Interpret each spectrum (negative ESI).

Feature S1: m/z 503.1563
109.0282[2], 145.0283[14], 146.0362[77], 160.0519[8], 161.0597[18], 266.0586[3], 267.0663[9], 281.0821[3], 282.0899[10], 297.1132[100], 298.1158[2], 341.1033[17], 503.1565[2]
Likely formula C25H28O11 ([M-H]-, ion C25H27O11-). (p = 0.98). CE 27.5.
Peaks:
  267.0663 = C16H11O4-
  282.0899 = C17H14O4-•
  297.1132 = C18H17O4-
  341.1033 = C19H17O6- (C6H10O5 lost)
  503.1565 = C25H27O11- (precursor)

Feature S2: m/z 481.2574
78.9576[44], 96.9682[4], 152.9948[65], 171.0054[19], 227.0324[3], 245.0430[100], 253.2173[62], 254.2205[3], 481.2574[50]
Level 3: LPG 16:1 | C22H43O9P | [M-H]-. Double-bond position and branching are not determined. CE 27.5.
Peaks:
  245.0430 = C6H14O8P-
  253.2173 = C16H29O2-
  481.2574 = C22H42O9P- (precursor)

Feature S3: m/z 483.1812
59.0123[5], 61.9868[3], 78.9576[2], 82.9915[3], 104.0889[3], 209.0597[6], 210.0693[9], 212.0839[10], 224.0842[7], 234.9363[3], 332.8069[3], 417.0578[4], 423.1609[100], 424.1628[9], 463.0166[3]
Composition C30H27O6-; not identified further. (p = 0.95). CE 27.5.
Peaks:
  423.1609 = C28H23O4- (C2H4O2 lost)

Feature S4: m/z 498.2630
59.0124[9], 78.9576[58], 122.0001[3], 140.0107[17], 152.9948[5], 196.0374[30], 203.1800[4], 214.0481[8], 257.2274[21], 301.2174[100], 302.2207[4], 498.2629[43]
lysophosphatidylethanolamine; LPE 20:5; C25H42NO7P; [M-H]-. Double-bond position and branching are not determined. CE 27.5.
Peaks:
  257.2274 = C19H29-
  301.2174 = C20H29O2- (C5H12NO5P lost)
  498.2629 = C25H41NO7P- (precursor)

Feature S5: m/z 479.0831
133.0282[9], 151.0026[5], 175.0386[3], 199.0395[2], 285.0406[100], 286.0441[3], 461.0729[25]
Composition C21H19O13-; not identified further. Class: Flavonoids. (p = 0.99). CE 27.5.
Peaks:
  285.0406 = C15H9O6- (C6H10O7 lost)
  461.0729 = C21H17O12- (H2O lost)

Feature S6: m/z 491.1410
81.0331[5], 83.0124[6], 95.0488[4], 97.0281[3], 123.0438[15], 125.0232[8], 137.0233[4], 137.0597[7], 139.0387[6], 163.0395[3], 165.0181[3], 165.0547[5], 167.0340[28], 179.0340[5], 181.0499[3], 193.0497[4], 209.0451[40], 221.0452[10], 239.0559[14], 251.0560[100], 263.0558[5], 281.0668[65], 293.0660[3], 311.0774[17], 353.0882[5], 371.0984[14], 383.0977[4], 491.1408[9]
Likely formula C20H28O14 ([M-H]-, ion C20H27O14-). Class: Organooxygen compounds. (p = 1.00). CE 27.5.
Candidates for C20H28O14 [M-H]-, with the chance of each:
  CC(=O)c1c(O)c(C2OC(CO)C(O)C(O)C2O)c(O)c(C2OC(CO)C(O)C(O)C2O)c1O (0.49)
  other (0.51)
Peaks:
  209.0451 = C10H9O5-
  221.0452 = C11H9O5-
  239.0559 = C11H11O6-
  251.0560 = C12H11O6-
  281.0668 = C13H13O7-
  311.0774 = C14H15O8- (C6H12O6 lost)
  353.0882 = C16H17O9- (C4H10O5 lost)
  371.0984 = C16H19O10- (C4H8O4 lost)
  491.1408 = C20H27O14- (precursor)

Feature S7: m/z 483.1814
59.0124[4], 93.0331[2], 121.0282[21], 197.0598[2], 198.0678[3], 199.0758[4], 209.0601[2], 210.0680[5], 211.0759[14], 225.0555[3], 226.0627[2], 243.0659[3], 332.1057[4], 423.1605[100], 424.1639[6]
Composition C30H27O6-; not identified further. (p = 0.95). CE 27.5.
Peaks:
  423.1605 = C28H23O4- (C2H4O2 lost)

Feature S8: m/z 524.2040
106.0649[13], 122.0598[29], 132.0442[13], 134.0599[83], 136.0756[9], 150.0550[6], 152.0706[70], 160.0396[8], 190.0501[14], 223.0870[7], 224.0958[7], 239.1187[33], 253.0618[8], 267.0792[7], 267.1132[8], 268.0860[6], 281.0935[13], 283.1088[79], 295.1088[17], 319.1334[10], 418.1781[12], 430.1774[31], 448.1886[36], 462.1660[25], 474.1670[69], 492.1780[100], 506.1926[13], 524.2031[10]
Likely formula C27H31N3O8 ([M-H]-, ion C27H30N3O8-). Class: Tetrapyrroles and derivatives. (p = 0.92). CE 27.5.
Peaks:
  239.1187 = C15H15N2O-
  253.0618 = C14H9N2O3-
  267.0792 = C15H11N2O3-
  281.0935 = C16H13N2O3-
  283.1088 = C16H15N2O3-
  295.1088 = C17H15N2O3-
  319.1334 = C19H17N3O2-•
  418.1781 = C24H24N3O4- (C3H6O4 lost)
  430.1774 = C25H24N3O4- (C2H6O4 lost)
  448.1886 = C25H26N3O5- (C2H4O3 lost)
  474.1670 = C26H24N3O6- (CH6O2 lost)
  492.1780 = C26H26N3O7- (CH4O lost)
  524.2031 = C27H30N3O8- (precursor)

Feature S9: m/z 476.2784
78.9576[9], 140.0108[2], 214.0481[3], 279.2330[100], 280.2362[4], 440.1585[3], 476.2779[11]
[M-H]- of LPE 18:2, C23H44NO7P (rule-based lipid annotation). CE 27.5.
Peaks:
  279.2330 = C18H31O2- (C5H12NO5P lost)
  476.2779 = C23H43NO7P- (precursor)

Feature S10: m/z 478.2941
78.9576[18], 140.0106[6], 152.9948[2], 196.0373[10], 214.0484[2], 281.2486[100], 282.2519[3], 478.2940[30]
LPE 18:1, C23H46NO7P, [M-H]-; lysophosphatidylethanolamine by its class-specific fragments. The chain is known only by its carbons and double bonds. CE 27.5.
Peaks:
  281.2486 = C18H33O2- (C5H12NO5P lost)
  478.2940 = C23H45NO7P- (precursor)

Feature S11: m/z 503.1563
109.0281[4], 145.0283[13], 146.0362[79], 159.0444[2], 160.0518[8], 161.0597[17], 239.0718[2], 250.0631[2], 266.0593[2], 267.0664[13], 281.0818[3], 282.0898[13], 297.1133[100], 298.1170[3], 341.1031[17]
Likely formula C25H28O11 ([M-H]-, ion C25H27O11-). (p = 0.98). CE 27.5.
Peaks:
  267.0664 = C16H11O4-
  282.0898 = C17H14O4-•
  297.1133 = C18H17O4-
  341.1031 = C19H17O6- (C6H10O5 lost)

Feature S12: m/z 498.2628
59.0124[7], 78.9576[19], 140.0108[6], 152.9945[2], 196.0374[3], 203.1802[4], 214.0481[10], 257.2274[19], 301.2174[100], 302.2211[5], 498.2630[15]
LPE 20:5, C25H42NO7P, [M-H]-; lysophosphatidylethanolamine by its class-specific fragments. Double-bond position and branching are not determined. CE 27.5.
Peaks:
  257.2274 = C19H29-
  301.2174 = C20H29O2- (C5H12NO5P lost)
  498.2630 = C25H41NO7P- (precursor)

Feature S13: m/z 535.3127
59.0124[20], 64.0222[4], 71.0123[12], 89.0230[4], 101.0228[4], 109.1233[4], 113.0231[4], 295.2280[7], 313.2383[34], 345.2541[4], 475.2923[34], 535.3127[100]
Composition C26H47O11-; not identified further. Class: Fatty Acyls. (p = 1.00). CE 27.5.
Peaks:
  295.2280 = C18H31O3-
  313.2383 = C18H33O4-
  475.2923 = C24H43O9- (C2H4O2 lost)
  535.3127 = C26H47O11- (precursor)

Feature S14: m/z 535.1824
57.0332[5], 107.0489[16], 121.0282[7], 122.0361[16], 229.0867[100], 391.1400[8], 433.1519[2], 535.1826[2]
Likely formula C26H32O12 ([M-H]-, ion C26H31O12-). Class: Saccharolipids. (p = 0.99). CE 27.5.
Peaks:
  229.0867 = C14H13O3-
  391.1400 = C20H23O8- (C6H8O4 lost)
  535.1826 = C26H31O12- (precursor)

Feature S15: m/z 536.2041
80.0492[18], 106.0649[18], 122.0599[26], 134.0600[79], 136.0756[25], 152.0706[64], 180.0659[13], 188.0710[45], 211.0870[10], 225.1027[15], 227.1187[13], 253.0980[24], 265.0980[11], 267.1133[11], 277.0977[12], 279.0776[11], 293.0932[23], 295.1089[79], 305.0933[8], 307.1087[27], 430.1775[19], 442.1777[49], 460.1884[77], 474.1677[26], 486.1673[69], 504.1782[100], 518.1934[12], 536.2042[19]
Likely formula C28H31N3O8 ([M-H]-, ion C28H30N3O8-). (p = 0.94). CE 27.5.
Peaks:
  227.1187 = C14H15N2O-
  253.0980 = C15H13N2O2-
  265.0980 = C16H13N2O2-
  279.0776 = C16H11N2O3-
  293.0932 = C17H13N2O3-
  295.1089 = C17H15N2O3-
  305.0933 = C18H13N2O3-
  307.1087 = C18H15N2O3-
  430.1775 = C25H24N3O4- (C3H6O4 lost)
  442.1777 = C26H24N3O4- (C2H6O4 lost)
  460.1884 = C26H26N3O5- (C2H4O3 lost)
  474.1677 = C26H24N3O6- (C2H6O2 lost)
  486.1673 = C27H24N3O6- (CH6O2 lost)
  504.1782 = C27H26N3O7- (CH4O lost)
  518.1934 = C28H28N3O7- (H2O lost)
  536.2042 = C28H30N3O8- (precursor)

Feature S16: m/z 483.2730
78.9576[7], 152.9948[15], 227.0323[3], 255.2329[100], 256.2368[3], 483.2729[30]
lysophosphatidylglycerol; LPG 16:0; C22H45O9P; [M-H]-. Branching and the place of the chain on the backbone are not determined. CE 27.5.
Peaks:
  255.2329 = C16H31O2-
  483.2729 = C22H44O9P- (precursor)

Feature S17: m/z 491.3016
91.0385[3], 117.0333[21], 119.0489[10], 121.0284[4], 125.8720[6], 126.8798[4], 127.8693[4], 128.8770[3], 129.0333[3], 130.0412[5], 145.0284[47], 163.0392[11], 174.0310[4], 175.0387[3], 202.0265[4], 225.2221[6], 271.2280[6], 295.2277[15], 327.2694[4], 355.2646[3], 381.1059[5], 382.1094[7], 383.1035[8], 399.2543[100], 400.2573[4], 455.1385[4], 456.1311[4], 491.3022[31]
Likely formula C28H44O7 ([M-H]-, ion C28H43O7-). (p = 0.98). CE 27.5.
Peaks:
  225.2221 = C15H29O-
  271.2280 = C16H31O3-
  295.2277 = C18H31O3- (C10H12O4 lost)
  327.2694 = C23H35O- (C5H8O6 lost)
  399.2543 = C25H35O4- (C3H8O3 lost)
  491.3022 = C28H43O7- (precursor)

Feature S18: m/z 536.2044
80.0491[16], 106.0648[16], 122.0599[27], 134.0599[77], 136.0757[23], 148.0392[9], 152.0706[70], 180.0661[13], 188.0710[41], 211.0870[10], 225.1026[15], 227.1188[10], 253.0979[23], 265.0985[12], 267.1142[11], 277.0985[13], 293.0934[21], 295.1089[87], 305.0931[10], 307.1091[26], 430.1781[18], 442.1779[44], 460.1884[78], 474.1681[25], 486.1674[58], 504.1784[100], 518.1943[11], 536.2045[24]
Likely formula C28H31N3O8 ([M-H]-, ion C28H30N3O8-). (p = 0.94). CE 27.5.
Peaks:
  180.0661 = C9H10NO3-
  227.1188 = C14H15N2O-
  253.0979 = C15H13N2O2-
  265.0985 = C16H13N2O2-
  267.1142 = C16H15N2O2-
  277.0985 = C17H13N2O2-
  293.0934 = C17H13N2O3-
  295.1089 = C17H15N2O3-
  305.0931 = C18H13N2O3-
  307.1091 = C18H15N2O3-
  430.1781 = C25H24N3O4- (C3H6O4 lost)
  442.1779 = C26H24N3O4- (C2H6O4 lost)
  460.1884 = C26H26N3O5- (C2H4O3 lost)
  474.1681 = C26H24N3O6- (C2H6O2 lost)
  486.1674 = C27H24N3O6- (CH6O2 lost)
  504.1784 = C27H26N3O7- (CH4O lost)
  518.1943 = C28H28N3O7- (H2O lost)
  536.2045 = C28H30N3O8- (precursor)

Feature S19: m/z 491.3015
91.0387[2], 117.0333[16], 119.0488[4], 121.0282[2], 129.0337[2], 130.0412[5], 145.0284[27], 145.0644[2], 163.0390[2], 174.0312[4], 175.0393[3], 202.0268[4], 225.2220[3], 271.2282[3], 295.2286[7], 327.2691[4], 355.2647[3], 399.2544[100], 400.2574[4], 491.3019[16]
Likely formula C28H44O7 ([M-H]-, ion C28H43O7-). (p = 0.99). CE 27.5.
Peaks:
  295.2286 = C18H31O3- (C10H12O4 lost)
  399.2544 = C25H35O4- (C3H8O3 lost)
  491.3019 = C28H43O7- (precursor)

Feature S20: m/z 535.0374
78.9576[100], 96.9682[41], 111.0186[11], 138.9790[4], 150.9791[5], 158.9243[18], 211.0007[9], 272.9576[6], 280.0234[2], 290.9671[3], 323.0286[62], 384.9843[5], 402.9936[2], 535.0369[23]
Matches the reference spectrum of UDP-xylose. Formula C14H22N2O16P2, ion [M-H]-, structure O=c1ccn(C2OC(COP(=O)(O)OP(=O)(O)OC3OCC(O)C(O)C3O)C(O)C2O)c(=O)[nH]1. Regioisomers cannot be ruled out by MS2. CE 27.5.
Peaks:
  272.9576 = C5H7O9P2-
  280.0234 = C8H11NO8P-
  290.9671 = C7H4N2O9P-
  323.0286 = C9H12N2O9P-
  384.9843 = C9H11N2O11P2- (C5H10O5 lost)
  535.0369 = C14H21N2O16P2- (precursor)

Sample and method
Organism listed for the study: Marchantia polymorpha
Instrument: Q Exactive
Data set: Reference metabolome of Marchantia polymorpha, several tissues, redundant spectra removed
